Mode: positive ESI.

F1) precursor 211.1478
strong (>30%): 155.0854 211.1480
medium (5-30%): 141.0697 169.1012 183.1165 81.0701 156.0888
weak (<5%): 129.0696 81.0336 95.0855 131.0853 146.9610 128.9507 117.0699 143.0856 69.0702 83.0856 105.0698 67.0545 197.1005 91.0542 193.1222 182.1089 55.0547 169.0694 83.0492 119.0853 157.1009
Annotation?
Ion formula C16H19+; adduct and structure open. Observed at 5.8 min.
Fragment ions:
211.1480: C16H19+ precursor
183.1165: C14H15+ (C2H4 lost)
169.1012: C13H13+ (C3H6 lost)
155.0854: C12H11+ (C4H8 lost)
141.0697: C11H9+ (C5H10 lost)
129.0696: C10H9+ (C6H10 lost)
81.0701: C6H9+ (C10H10 lost)

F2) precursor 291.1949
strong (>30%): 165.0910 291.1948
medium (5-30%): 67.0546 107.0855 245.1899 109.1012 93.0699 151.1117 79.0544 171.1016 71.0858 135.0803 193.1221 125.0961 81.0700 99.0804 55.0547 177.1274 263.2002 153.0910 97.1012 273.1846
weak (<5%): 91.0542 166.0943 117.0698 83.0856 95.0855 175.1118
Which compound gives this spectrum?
Ion formula C18H27O3+; adduct and structure open. Observed at 6.2 min.
Fragment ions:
291.1948: C18H27O3+ precursor
273.1846: C18H25O2+ (H2O lost)
263.2002: C17H27O2+ (CO lost)
245.1899: C17H25O+ (CH2O2 lost)
193.1221: C12H17O2+ (C6H10O lost)
177.1274: C12H17O+ (C6H10O2 lost)
175.1118: C12H15O+ (C6H12O2 lost)
171.1016: C9H15O3+ (C9H12 lost)
165.0910: C10H13O2+ (C8H14O lost)
153.0910: C9H13O2+ (C9H14O lost)
151.1117: C10H15O+ (C8H12O2 lost)
135.0803: C9H11O+ (C9H16O2 lost)
125.0961: C8H13O+ (C10H14O2 lost)
117.0698: C9H9+ (C9H18O3 lost)
109.1012: C8H13+ (C10H14O3 lost)
107.0855: C8H11+ (C10H16O3 lost)
99.0804: C6H11O+ (C12H16O2 lost)
97.1012: C7H13+ (C11H14O3 lost)
95.0855: C7H11+ (C11H16O3 lost)
93.0699: C7H9+ (C11H18O3 lost)
91.0542: C7H7+
83.0856: C6H11+
81.0700: C6H9+
79.0544: C6H7+
71.0858: C5H11+
67.0546: C5H7+
55.0547: C4H7+

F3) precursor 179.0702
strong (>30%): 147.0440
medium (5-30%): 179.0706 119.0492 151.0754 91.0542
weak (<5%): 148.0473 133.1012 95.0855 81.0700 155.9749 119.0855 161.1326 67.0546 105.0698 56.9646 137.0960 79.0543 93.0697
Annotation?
Ion formula C10H11O3+; adduct and structure open. Observed at 6.6 min.
Fragment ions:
179.0706: C10H11O3+ precursor
151.0754: C9H11O2+ (CO lost)
147.0440: C9H7O2+ (CH4O lost)
119.0492: C8H7O+ (C2H4O2 lost)
91.0542: C7H7+ (C3H4O3 lost)

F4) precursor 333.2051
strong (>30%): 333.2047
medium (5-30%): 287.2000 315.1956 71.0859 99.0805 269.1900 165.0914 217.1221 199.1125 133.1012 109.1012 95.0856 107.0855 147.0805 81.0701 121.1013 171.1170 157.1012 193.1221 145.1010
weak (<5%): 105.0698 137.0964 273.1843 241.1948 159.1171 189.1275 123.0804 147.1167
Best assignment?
Ion formula C20H29O4+; adduct and structure open. Observed at 6.4 min.
Fragment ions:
333.2047: C20H29O4+ precursor
315.1956: C20H27O3+ (H2O lost)
287.2000: C19H27O2+ (CH2O2 lost)
273.1843: C18H25O2+ (C2H4O2 lost)
269.1900: C19H25O+ (CH2O2 + H2O lost)
241.1948: C18H25+ (C2H4O4 lost)
217.1221: C14H17O2+ (C6H12O2 lost)
199.1125: C14H15O+ (C6H14O3 lost)
193.1221: C12H17O2+ (C8H12O2 lost)
189.1275: C13H17O+ (C7H12O3 lost)
171.1170: C13H15+ (C7H14O4 lost)
165.0914: C10H13O2+ (C10H16O2 lost)
159.1171: C12H15+ (C8H14O4 lost)
157.1012: C12H13+ (C8H16O4 lost)
147.1167: C11H15+ (C9H14O4 lost)
147.0805: C10H11O+ (C10H18O3 lost)
145.1010: C11H13+ (C9H16O4 lost)
137.0964: C9H13O+ (C11H16O3 lost)
133.1012: C10H13+
123.0804: C8H11O+
121.1013: C9H13+
109.1012: C8H13+
107.0855: C8H11+
105.0698: C8H9+
99.0805: C6H11O+
95.0856: C7H11+
81.0701: C6H9+
71.0859: C5H11+

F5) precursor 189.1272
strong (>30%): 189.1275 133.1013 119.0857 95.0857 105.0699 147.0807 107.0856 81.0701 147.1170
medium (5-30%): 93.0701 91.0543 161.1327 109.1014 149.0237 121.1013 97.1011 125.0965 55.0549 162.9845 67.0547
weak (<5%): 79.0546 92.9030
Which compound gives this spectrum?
Ion formula C13H17O+; adduct and structure open. Observed at 6.6 min.
Fragment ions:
189.1275: C13H17O+ precursor
161.1327: C12H17+ (CO lost)
147.1170: C11H15+ (C2H2O lost)
147.0807: C10H11O+ (C3H6 lost)
133.1013: C10H13+ (C3H4O lost)
125.0965: C8H13O+ (C5H4 lost)
121.1013: C9H13+ (C4H4O lost)
119.0857: C9H11+ (C4H6O lost)
109.1014: C8H13+ (C5H4O lost)
107.0856: C8H11+ (C5H6O lost)
105.0699: C8H9+ (C5H8O lost)
97.1011: C7H13+ (C6H4O lost)
95.0857: C7H11+ (C6H6O lost)
93.0701: C7H9+ (C6H8O lost)
91.0543: C7H7+ (C6H10O lost)
81.0701: C6H9+ (C7H8O lost)
79.0546: C6H7+ (C7H10O lost)
67.0547: C5H7+ (C8H10O lost)
55.0549: C4H7+ (C9H10O lost)

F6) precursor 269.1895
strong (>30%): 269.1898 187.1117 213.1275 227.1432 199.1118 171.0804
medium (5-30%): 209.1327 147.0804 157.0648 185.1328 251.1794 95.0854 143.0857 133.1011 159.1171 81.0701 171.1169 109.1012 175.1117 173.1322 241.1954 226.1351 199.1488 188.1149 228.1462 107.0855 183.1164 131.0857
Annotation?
Ion formula C19H25O+; adduct and structure open. Observed at 6.1 min.
Fragment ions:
269.1898: C19H25O+ precursor
251.1794: C19H23+ (H2O lost)
241.1954: C18H25+ (CO lost)
227.1432: C16H19O+ (C3H6 lost)
213.1275: C15H17O+ (C4H8 lost)
209.1327: C16H17+ (C3H8O lost)
199.1488: C15H19+ (C4H6O lost)
199.1118: C14H15O+ (C5H10 lost)
187.1117: C13H15O+ (C6H10 lost)
185.1328: C14H17+ (C5H8O lost)
183.1164: C14H15+ (C5H10O lost)
175.1117: C12H15O+ (C7H10 lost)
173.1322: C13H17+ (C6H8O lost)
171.1169: C13H15+ (C6H10O lost)
171.0804: C12H11O+ (C7H14 lost)
159.1171: C12H15+ (C7H10O lost)
157.0648: C11H9O+ (C8H16 lost)
147.0804: C10H11O+ (C9H14 lost)
143.0857: C11H11+ (C8H14O lost)
133.1011: C10H13+ (C9H12O lost)
131.0857: C10H11+ (C9H14O lost)
109.1012: C8H13+ (C11H12O lost)
107.0855: C8H11+ (C11H14O lost)
95.0854: C7H11+ (C12H14O lost)
81.0701: C6H9+ (C13H16O lost)

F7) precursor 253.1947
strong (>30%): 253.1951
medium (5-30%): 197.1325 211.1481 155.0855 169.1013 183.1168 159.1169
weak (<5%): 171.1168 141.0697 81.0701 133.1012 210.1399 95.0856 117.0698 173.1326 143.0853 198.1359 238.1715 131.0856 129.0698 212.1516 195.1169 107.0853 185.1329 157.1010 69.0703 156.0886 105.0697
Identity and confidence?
Ion formula C19H25+; adduct and structure open. Observed at 6.3 min.
Fragment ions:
253.1951: C19H25+ precursor
211.1481: C16H19+ (C3H6 lost)
210.1399: C16H18+•
197.1325: C15H17+ (C4H8 lost)
195.1169: C15H15+ (C4H10 lost)
185.1329: C14H17+ (C5H8 lost)
183.1168: C14H15+ (C5H10 lost)
173.1326: C13H17+ (C6H8 lost)
171.1168: C13H15+ (C6H10 lost)
169.1013: C13H13+ (C6H12 lost)
159.1169: C12H15+ (C7H10 lost)
157.1010: C12H13+ (C7H12 lost)
155.0855: C12H11+ (C7H14 lost)
143.0853: C11H11+ (C8H14 lost)
141.0697: C11H9+ (C8H16 lost)
133.1012: C10H13+ (C9H12 lost)
131.0856: C10H11+ (C9H14 lost)
129.0698: C10H9+ (C9H16 lost)
117.0698: C9H9+ (C10H16 lost)
107.0853: C8H11+ (C11H14 lost)
105.0697: C8H9+ (C11H16 lost)
95.0856: C7H11+ (C12H14 lost)
81.0701: C6H9+ (C13H16 lost)
69.0703: C5H9+ (C14H16 lost)

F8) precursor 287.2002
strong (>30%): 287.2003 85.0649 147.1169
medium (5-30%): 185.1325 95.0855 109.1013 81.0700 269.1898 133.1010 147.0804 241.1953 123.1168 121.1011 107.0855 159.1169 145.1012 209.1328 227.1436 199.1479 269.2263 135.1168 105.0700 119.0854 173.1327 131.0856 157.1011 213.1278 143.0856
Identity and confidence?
Ion formula C19H27O2+; adduct and structure open. Observed at 6.0 min.
Fragment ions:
287.2003: C19H27O2+ precursor
269.1898: C19H25O+ (H2O lost)
241.1953: C18H25+ (CH2O2 lost)
227.1436: C16H19O+ (C3H8O lost)
213.1278: C15H17O+ (C4H10O lost)
209.1328: C16H17+ (C3H10O2 lost)
199.1479: C15H19+ (C4H8O2 lost)
185.1325: C14H17+ (C5H10O2 lost)
173.1327: C13H17+ (C6H10O2 lost)
159.1169: C12H15+ (C7H12O2 lost)
157.1011: C12H13+ (C7H14O2 lost)
147.1169: C11H15+ (C8H12O2 lost)
147.0804: C10H11O+ (C9H16O lost)
145.1012: C11H13+ (C8H14O2 lost)
143.0856: C11H11+ (C8H16O2 lost)
135.1168: C10H15+ (C9H12O2 lost)
133.1010: C10H13+ (C9H14O2 lost)
131.0856: C10H11+ (C9H16O2 lost)
123.1168: C9H15+ (C10H12O2 lost)
121.1011: C9H13+ (C10H14O2 lost)
119.0854: C9H11+ (C10H16O2 lost)
109.1013: C8H13+ (C11H14O2 lost)
107.0855: C8H11+ (C11H16O2 lost)
105.0700: C8H9+ (C11H18O2 lost)
95.0855: C7H11+ (C12H16O2 lost)
85.0649: C5H9O+
81.0700: C6H9+

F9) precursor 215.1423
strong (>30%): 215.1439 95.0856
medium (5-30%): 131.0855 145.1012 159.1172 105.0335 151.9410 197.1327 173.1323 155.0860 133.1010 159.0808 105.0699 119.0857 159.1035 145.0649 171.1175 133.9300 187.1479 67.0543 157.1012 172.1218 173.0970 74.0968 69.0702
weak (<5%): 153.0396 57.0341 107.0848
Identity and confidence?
Ion formula C15H19O+; adduct and structure open. Observed at 6.0 min.
Fragment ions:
215.1439: C15H19O+ precursor
197.1327: C15H17+ (H2O lost)
187.1479: C14H19+ (CO lost)
173.1323: C13H17+ (C2H2O lost)
173.0970: C12H13O+ (C3H6 lost)
171.1175: C13H15+ (C2H4O lost)
159.1172: C12H15+ (C3H4O lost)
159.0808: C11H11O+ (C4H8 lost)
157.1012: C12H13+ (C3H6O lost)
155.0860: C12H11+ (C3H8O lost)
145.1012: C11H13+ (C4H6O lost)
145.0649: C10H9O+ (C5H10 lost)
133.1010: C10H13+ (C5H6O lost)
131.0855: C10H11+ (C5H8O lost)
119.0857: C9H11+ (C6H8O lost)
107.0848: C8H11+ (C7H8O lost)
105.0699: C8H9+ (C7H10O lost)
105.0335: C7H5O+ (C8H14 lost)
95.0856: C7H11+ (C8H8O lost)
69.0702: C5H9+ (C10H10O lost)
67.0543: C5H7+ (C10H12O lost)
57.0341: C3H5O+ (C12H14 lost)

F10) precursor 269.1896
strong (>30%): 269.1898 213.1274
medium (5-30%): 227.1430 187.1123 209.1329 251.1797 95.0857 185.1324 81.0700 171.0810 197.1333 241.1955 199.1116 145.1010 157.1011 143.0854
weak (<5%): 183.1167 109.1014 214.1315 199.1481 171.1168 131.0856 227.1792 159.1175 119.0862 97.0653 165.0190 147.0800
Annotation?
Ion formula C19H25O+; adduct and structure open. Observed at 6.7 min.
Fragment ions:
269.1898: C19H25O+ precursor
251.1797: C19H23+ (H2O lost)
241.1955: C18H25+ (CO lost)
227.1792: C17H23+ (C2H2O lost)
227.1430: C16H19O+ (C3H6 lost)
213.1274: C15H17O+ (C4H8 lost)
209.1329: C16H17+ (C3H8O lost)
199.1481: C15H19+ (C4H6O lost)
199.1116: C14H15O+ (C5H10 lost)
197.1333: C15H17+ (C4H8O lost)
187.1123: C13H15O+ (C6H10 lost)
185.1324: C14H17+ (C5H8O lost)
183.1167: C14H15+ (C5H10O lost)
171.1168: C13H15+ (C6H10O lost)
171.0810: C12H11O+ (C7H14 lost)
159.1175: C12H15+ (C7H10O lost)
157.1011: C12H13+ (C7H12O lost)
147.0800: C10H11O+ (C9H14 lost)
145.1010: C11H13+ (C8H12O lost)
143.0854: C11H11+ (C8H14O lost)
131.0856: C10H11+ (C9H14O lost)
119.0862: C9H11+ (C10H14O lost)
109.1014: C8H13+ (C11H12O lost)
97.0653: C6H9O+ (C13H16 lost)
95.0857: C7H11+ (C12H14O lost)
81.0700: C6H9+ (C13H16O lost)

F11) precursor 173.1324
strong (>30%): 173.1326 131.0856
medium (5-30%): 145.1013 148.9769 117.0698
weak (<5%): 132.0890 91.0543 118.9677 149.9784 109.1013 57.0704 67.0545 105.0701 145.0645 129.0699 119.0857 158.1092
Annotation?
Ion formula C13H17+; adduct and structure open. Observed at 6.2 min.
Fragment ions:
173.1326: C13H17+ precursor
145.1013: C11H13+ (C2H4 lost)
131.0856: C10H11+ (C3H6 lost)
117.0698: C9H9+ (C4H8 lost)

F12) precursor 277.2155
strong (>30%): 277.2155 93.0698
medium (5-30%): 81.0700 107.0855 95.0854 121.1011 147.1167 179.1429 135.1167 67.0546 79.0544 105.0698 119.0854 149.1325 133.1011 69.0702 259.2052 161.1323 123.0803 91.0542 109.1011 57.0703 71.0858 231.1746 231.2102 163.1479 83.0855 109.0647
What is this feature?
Ion formula C18H29O2+; adduct and structure open. Observed at 5.8 min.
Fragment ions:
277.2155: C18H29O2+ precursor
259.2052: C18H27O+ (H2O lost)
231.2102: C17H27+ (CH2O2 lost)
231.1746: C16H23O+ (C2H6O lost)
179.1429: C12H19O+ (C6H10O lost)
163.1479: C12H19+ (C6H10O2 lost)
161.1323: C12H17+ (C6H12O2 lost)
149.1325: C11H17+ (C7H12O2 lost)
147.1167: C11H15+ (C7H14O2 lost)
135.1167: C10H15+ (C8H14O2 lost)
133.1011: C10H13+ (C8H16O2 lost)
123.0803: C8H11O+ (C10H18O lost)
121.1011: C9H13+ (C9H16O2 lost)
119.0854: C9H11+ (C9H18O2 lost)
109.1011: C8H13+ (C10H16O2 lost)
109.0647: C7H9O+ (C11H20O lost)
107.0855: C8H11+ (C10H18O2 lost)
105.0698: C8H9+ (C10H20O2 lost)
95.0854: C7H11+ (C11H18O2 lost)
93.0698: C7H9+ (C11H20O2 lost)
91.0542: C7H7+ (C11H22O2 lost)
83.0855: C6H11+ (C12H18O2 lost)
81.0700: C6H9+ (C12H20O2 lost)
79.0544: C6H7+ (C12H22O2 lost)
71.0858: C5H11+
69.0702: C5H9+
67.0546: C5H7+
57.0703: C4H9+

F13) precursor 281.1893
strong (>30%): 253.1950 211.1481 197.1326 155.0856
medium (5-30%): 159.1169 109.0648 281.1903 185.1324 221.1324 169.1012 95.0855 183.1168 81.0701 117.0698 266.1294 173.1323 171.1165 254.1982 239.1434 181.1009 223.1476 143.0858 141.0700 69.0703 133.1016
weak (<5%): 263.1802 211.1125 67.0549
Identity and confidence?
Ion formula C20H25O+; adduct and structure open. Observed at 6.7 min.
Fragment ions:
281.1903: C20H25O+ precursor
263.1802: C20H23+ (H2O lost)
253.1950: C19H25+ (CO lost)
239.1434: C17H19O+ (C3H6 lost)
223.1476: C17H19+ (C3H6O lost)
221.1324: C17H17+ (C3H8O lost)
211.1481: C16H19+ (C4H6O lost)
211.1125: C15H15O+ (C5H10 lost)
197.1326: C15H17+ (C5H8O lost)
185.1324: C14H17+ (C6H8O lost)
183.1168: C14H15+ (C6H10O lost)
181.1009: C14H13+ (C6H12O lost)
173.1323: C13H17+ (C7H8O lost)
171.1165: C13H15+ (C7H10O lost)
169.1012: C13H13+ (C7H12O lost)
159.1169: C12H15+ (C8H10O lost)
155.0856: C12H11+ (C8H14O lost)
143.0858: C11H11+ (C9H14O lost)
141.0700: C11H9+ (C9H16O lost)
133.1016: C10H13+ (C10H12O lost)
117.0698: C9H9+ (C11H16O lost)
109.0648: C7H9O+ (C13H16 lost)
95.0855: C7H11+ (C13H14O lost)
81.0701: C6H9+
69.0703: C5H9+
67.0549: C5H7+

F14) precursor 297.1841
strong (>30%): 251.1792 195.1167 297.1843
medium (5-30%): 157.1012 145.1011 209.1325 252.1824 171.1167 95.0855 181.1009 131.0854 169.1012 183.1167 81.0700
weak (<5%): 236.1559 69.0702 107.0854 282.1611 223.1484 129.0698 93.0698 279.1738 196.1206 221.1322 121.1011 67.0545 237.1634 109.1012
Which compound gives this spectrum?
Ion formula C20H25O2+; adduct and structure open. Observed at 5.8 min.
Fragment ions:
297.1843: C20H25O2+ precursor
251.1792: C19H23+ (CH2O2 lost)
209.1325: C16H17+ (C4H8O2 lost)
195.1167: C15H15+ (C5H10O2 lost)
183.1167: C14H15+ (C6H10O2 lost)
181.1009: C14H13+ (C6H12O2 lost)
171.1167: C13H15+ (C7H10O2 lost)
169.1012: C13H13+ (C7H12O2 lost)
157.1012: C12H13+ (C8H12O2 lost)
145.1011: C11H13+ (C9H12O2 lost)
131.0854: C10H11+ (C10H14O2 lost)
95.0855: C7H11+
81.0700: C6H9+
69.0702: C5H9+

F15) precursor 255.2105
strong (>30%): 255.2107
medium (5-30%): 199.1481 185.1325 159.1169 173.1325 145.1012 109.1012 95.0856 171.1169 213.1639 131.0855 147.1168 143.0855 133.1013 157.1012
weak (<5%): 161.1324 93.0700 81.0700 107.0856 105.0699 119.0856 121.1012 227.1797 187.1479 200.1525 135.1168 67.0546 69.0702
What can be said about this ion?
Ion formula C19H27+; adduct and structure open. Observed at 6.2 min.
Fragment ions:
255.2107: C19H27+ precursor
227.1797: C17H23+ (C2H4 lost)
213.1639: C16H21+ (C3H6 lost)
199.1481: C15H19+ (C4H8 lost)
187.1479: C14H19+ (C5H8 lost)
185.1325: C14H17+ (C5H10 lost)
173.1325: C13H17+ (C6H10 lost)
171.1169: C13H15+ (C6H12 lost)
161.1324: C12H17+ (C7H10 lost)
159.1169: C12H15+ (C7H12 lost)
157.1012: C12H13+ (C7H14 lost)
147.1168: C11H15+ (C8H12 lost)
145.1012: C11H13+ (C8H14 lost)
143.0855: C11H11+ (C8H16 lost)
135.1168: C10H15+ (C9H12 lost)
133.1013: C10H13+ (C9H14 lost)
131.0855: C10H11+ (C9H16 lost)
121.1012: C9H13+ (C10H14 lost)
119.0856: C9H11+ (C10H16 lost)
109.1012: C8H13+ (C11H14 lost)
107.0856: C8H11+ (C11H16 lost)
105.0699: C8H9+ (C11H18 lost)
95.0856: C7H11+ (C12H16 lost)
93.0700: C7H9+ (C12H18 lost)
81.0700: C6H9+ (C13H18 lost)
69.0702: C5H9+ (C14H18 lost)
67.0546: C5H7+ (C14H20 lost)

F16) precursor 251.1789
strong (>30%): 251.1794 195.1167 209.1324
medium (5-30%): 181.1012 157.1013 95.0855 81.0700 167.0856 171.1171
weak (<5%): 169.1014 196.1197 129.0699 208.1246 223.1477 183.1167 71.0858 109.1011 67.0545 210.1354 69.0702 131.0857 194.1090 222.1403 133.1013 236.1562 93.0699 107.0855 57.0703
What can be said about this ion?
Ion formula C19H23+; adduct and structure open. Co-elutes with F14, which gives this ion as a fragment: possibly formed in the source. Observed at 5.8 min.
Fragment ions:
251.1794: C19H23+ precursor
223.1477: C17H19+ (C2H4 lost)
209.1324: C16H17+ (C3H6 lost)
195.1167: C15H15+ (C4H8 lost)
183.1167: C14H15+ (C5H8 lost)
181.1012: C14H13+ (C5H10 lost)
171.1171: C13H15+ (C6H8 lost)
169.1014: C13H13+ (C6H10 lost)
167.0856: C13H11+ (C6H12 lost)
157.1013: C12H13+ (C7H10 lost)
129.0699: C10H9+ (C9H14 lost)
109.1011: C8H13+ (C11H10 lost)
95.0855: C7H11+ (C12H12 lost)
81.0700: C6H9+ (C13H14 lost)
71.0858: C5H11+ (C14H12 lost)
69.0702: C5H9+ (C14H14 lost)
67.0545: C5H7+ (C14H16 lost)

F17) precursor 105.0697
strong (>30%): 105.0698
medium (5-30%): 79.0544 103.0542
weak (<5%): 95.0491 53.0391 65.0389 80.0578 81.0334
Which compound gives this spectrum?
Ion formula C8H9+; adduct and structure open. Observed at 5.8 min.
Fragment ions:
105.0698: C8H9+ precursor
79.0544: C6H7+ (C2H2 lost)
65.0389: C5H5+ (C3H4 lost)
53.0391: C4H5+ (C4H4 lost)

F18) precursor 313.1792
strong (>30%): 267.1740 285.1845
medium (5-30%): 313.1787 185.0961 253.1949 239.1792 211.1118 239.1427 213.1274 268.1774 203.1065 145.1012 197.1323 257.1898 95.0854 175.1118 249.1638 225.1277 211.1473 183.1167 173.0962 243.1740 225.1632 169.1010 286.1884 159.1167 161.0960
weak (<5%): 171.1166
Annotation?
Ion formula C20H25O3+; adduct and structure open. Observed at 6.2 min.
Fragment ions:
313.1787: C20H25O3+ precursor
285.1845: C19H25O2+ (CO lost)
267.1740: C19H23O+ (CH2O2 lost)
257.1898: C18H25O+ (C2O2 lost)
249.1638: C19H21+ (CH2O2 + H2O lost)
243.1740: C17H23O+ (C3H2O2 lost)
239.1792: C18H23+ (C2H2O3 lost)
239.1427: C17H19O+ (C3H6O2 lost)
225.1632: C17H21+ (C3H4O3 lost)
225.1277: C16H17O+ (C4H8O2 lost)
213.1274: C15H17O+ (C5H8O2 lost)
211.1473: C16H19+ (C4H6O3 lost)
211.1118: C15H15O+ (C5H10O2 lost)
203.1065: C13H15O2+ (C7H10O lost)
197.1323: C15H17+ (C5H8O3 lost)
185.0961: C13H13O+ (C7H12O2 lost)
183.1167: C14H15+ (C6H10O3 lost)
175.1118: C12H15O+ (C8H10O2 lost)
173.0962: C12H13O+ (C8H12O2 lost)
171.1166: C13H15+ (C7H10O3 lost)
169.1010: C13H13+ (C7H12O3 lost)
161.0960: C11H13O+ (C9H12O2 lost)
159.1167: C12H15+ (C8H10O3 lost)
145.1012: C11H13+ (C9H12O3 lost)
95.0854: C7H11+

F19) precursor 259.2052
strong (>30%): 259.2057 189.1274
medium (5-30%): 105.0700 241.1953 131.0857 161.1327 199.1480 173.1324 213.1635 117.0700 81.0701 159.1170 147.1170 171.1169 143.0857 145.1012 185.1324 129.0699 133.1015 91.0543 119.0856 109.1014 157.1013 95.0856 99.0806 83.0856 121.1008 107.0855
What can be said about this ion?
Ion formula C18H27O+; adduct and structure open. Observed at 6.5 min.
Fragment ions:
259.2057: C18H27O+ precursor
241.1953: C18H25+ (H2O lost)
213.1635: C16H21+ (C2H6O lost)
199.1480: C15H19+ (C3H8O lost)
189.1274: C13H17O+ (C5H10 lost)
185.1324: C14H17+ (C4H10O lost)
173.1324: C13H17+ (C5H10O lost)
171.1169: C13H15+ (C5H12O lost)
161.1327: C12H17+ (C6H10O lost)
159.1170: C12H15+ (C6H12O lost)
157.1013: C12H13+ (C6H14O lost)
147.1170: C11H15+ (C7H12O lost)
145.1012: C11H13+ (C7H14O lost)
143.0857: C11H11+ (C7H16O lost)
133.1015: C10H13+ (C8H14O lost)
131.0857: C10H11+ (C8H16O lost)
129.0699: C10H9+ (C8H18O lost)
121.1008: C9H13+ (C9H14O lost)
119.0856: C9H11+ (C9H16O lost)
117.0700: C9H9+ (C9H18O lost)
109.1014: C8H13+ (C10H14O lost)
107.0855: C8H11+ (C10H16O lost)
105.0700: C8H9+ (C10H18O lost)
99.0806: C6H11O+ (C12H16 lost)
95.0856: C7H11+ (C11H16O lost)
91.0543: C7H7+ (C11H20O lost)
83.0856: C6H11+ (C12H16O lost)
81.0701: C6H9+ (C12H18O lost)

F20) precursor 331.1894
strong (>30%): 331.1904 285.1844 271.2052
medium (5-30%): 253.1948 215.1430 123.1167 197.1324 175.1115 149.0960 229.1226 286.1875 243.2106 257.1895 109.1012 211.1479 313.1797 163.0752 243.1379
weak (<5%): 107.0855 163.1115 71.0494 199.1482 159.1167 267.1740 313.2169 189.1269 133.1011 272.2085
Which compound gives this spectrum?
Ion formula C20H27O4+; adduct and structure open. Observed at 5.7 min.
Fragment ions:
331.1904: C20H27O4+ precursor
313.1797: C20H25O3+ (H2O lost)
285.1844: C19H25O2+ (CH2O2 lost)
267.1740: C19H23O+ (CH2O2 + H2O lost)
257.1895: C18H25O+ (C2H2O3 lost)
253.1948: C19H25+ (CH2O4 lost)
243.2106: C18H27+ (C2O4 lost)
243.1379: C16H19O2+ (C4H8O2 lost)
229.1226: C15H17O2+ (C5H10O2 lost)
215.1430: C15H19O+ (C5H8O3 lost)
211.1479: C16H19+ (C4H8O4 lost)
199.1482: C15H19+ (C5H8O4 lost)
197.1324: C15H17+ (C5H10O4 lost)
189.1269: C13H17O+ (C7H10O3 lost)
175.1115: C12H15O+ (C8H12O3 lost)
163.1115: C11H15O+ (C9H12O3 lost)
163.0752: C10H11O2+ (C10H16O2 lost)
159.1167: C12H15+ (C8H12O4 lost)
149.0960: C10H13O+ (C10H14O3 lost)
133.1011: C10H13+ (C10H14O4 lost)
123.1167: C9H15+
109.1012: C8H13+
107.0855: C8H11+
71.0494: C4H7O+

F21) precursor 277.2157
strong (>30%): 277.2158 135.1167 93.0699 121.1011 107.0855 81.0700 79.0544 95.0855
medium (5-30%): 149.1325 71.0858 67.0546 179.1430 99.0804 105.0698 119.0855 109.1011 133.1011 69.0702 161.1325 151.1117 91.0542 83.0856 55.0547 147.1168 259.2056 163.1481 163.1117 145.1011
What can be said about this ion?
Ion formula C18H29O2+; adduct and structure open. Observed at 6.5 min.
Fragment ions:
277.2158: C18H29O2+ precursor
259.2056: C18H27O+ (H2O lost)
179.1430: C12H19O+ (C6H10O lost)
163.1481: C12H19+ (C6H10O2 lost)
163.1117: C11H15O+ (C7H14O lost)
161.1325: C12H17+ (C6H12O2 lost)
151.1117: C10H15O+ (C8H14O lost)
149.1325: C11H17+ (C7H12O2 lost)
147.1168: C11H15+ (C7H14O2 lost)
145.1011: C11H13+ (C7H16O2 lost)
135.1167: C10H15+ (C8H14O2 lost)
133.1011: C10H13+ (C8H16O2 lost)
121.1011: C9H13+ (C9H16O2 lost)
119.0855: C9H11+ (C9H18O2 lost)
109.1011: C8H13+ (C10H16O2 lost)
107.0855: C8H11+ (C10H18O2 lost)
105.0698: C8H9+ (C10H20O2 lost)
99.0804: C6H11O+ (C12H18O lost)
95.0855: C7H11+ (C11H18O2 lost)
93.0699: C7H9+ (C11H20O2 lost)
91.0542: C7H7+ (C11H22O2 lost)
83.0856: C6H11+ (C12H18O2 lost)
81.0700: C6H9+ (C12H20O2 lost)
79.0544: C6H7+ (C12H22O2 lost)
71.0858: C5H11+
69.0702: C5H9+
67.0546: C5H7+
55.0547: C4H7+

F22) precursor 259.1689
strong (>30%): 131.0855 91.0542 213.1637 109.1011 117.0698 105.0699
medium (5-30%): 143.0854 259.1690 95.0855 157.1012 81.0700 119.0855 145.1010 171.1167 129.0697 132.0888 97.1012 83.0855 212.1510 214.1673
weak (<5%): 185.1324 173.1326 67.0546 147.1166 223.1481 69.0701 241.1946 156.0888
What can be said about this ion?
Likely formula C17H22O2 ([M+H]+, ion C17H23O2+). Observed at 5.8 min.
Structure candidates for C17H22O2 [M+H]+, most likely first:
10% CC1(C(=O)O)CCCC2(C)c3ccccc3CCC12
6% CC1(C)CCCC2(C(=O)O)c3ccccc3CCC12
4% CC1(C)CC2CCCCC2(C(=O)O)c2ccccc21
3% C=C1CCC2C(OC(=O)C23CC3C)C2C(=C)CCC12
77% not listed
Fragment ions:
259.1690: C17H23O2+ precursor
223.1481: C17H19+ (2 H2O lost)
213.1637: C16H21+ (CH2O2 lost)
185.1324: C14H17+ (C3H6O2 lost)
173.1326: C13H17+ (C4H6O2 lost)
171.1167: C13H15+ (C4H8O2 lost)
157.1012: C12H13+ (C5H10O2 lost)
147.1166: C11H15+ (C6H8O2 lost)
145.1010: C11H13+ (C6H10O2 lost)
143.0854: C11H11+ (C6H12O2 lost)
131.0855: C10H11+ (C7H12O2 lost)
129.0697: C10H9+ (C7H14O2 lost)
119.0855: C9H11+ (C8H12O2 lost)
117.0698: C9H9+ (C8H14O2 lost)
109.1011: C8H13+ (C9H10O2 lost)
105.0699: C8H9+ (C9H14O2 lost)
97.1012: C7H13+ (C10H10O2 lost)
95.0855: C7H11+ (C10H12O2 lost)
91.0542: C7H7+ (C10H16O2 lost)
83.0855: C6H11+ (C11H12O2 lost)
81.0700: C6H9+ (C11H14O2 lost)
67.0546: C5H7+ (C12H16O2 lost)

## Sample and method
Instrument: Q Exactive
Study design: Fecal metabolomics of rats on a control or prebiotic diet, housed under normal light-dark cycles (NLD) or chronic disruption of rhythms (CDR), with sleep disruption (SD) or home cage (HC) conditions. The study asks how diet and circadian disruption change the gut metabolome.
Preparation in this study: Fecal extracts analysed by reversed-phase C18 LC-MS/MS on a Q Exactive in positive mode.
Run type: medium control
Data set: ONR Primary - Rat - fecal
Accession: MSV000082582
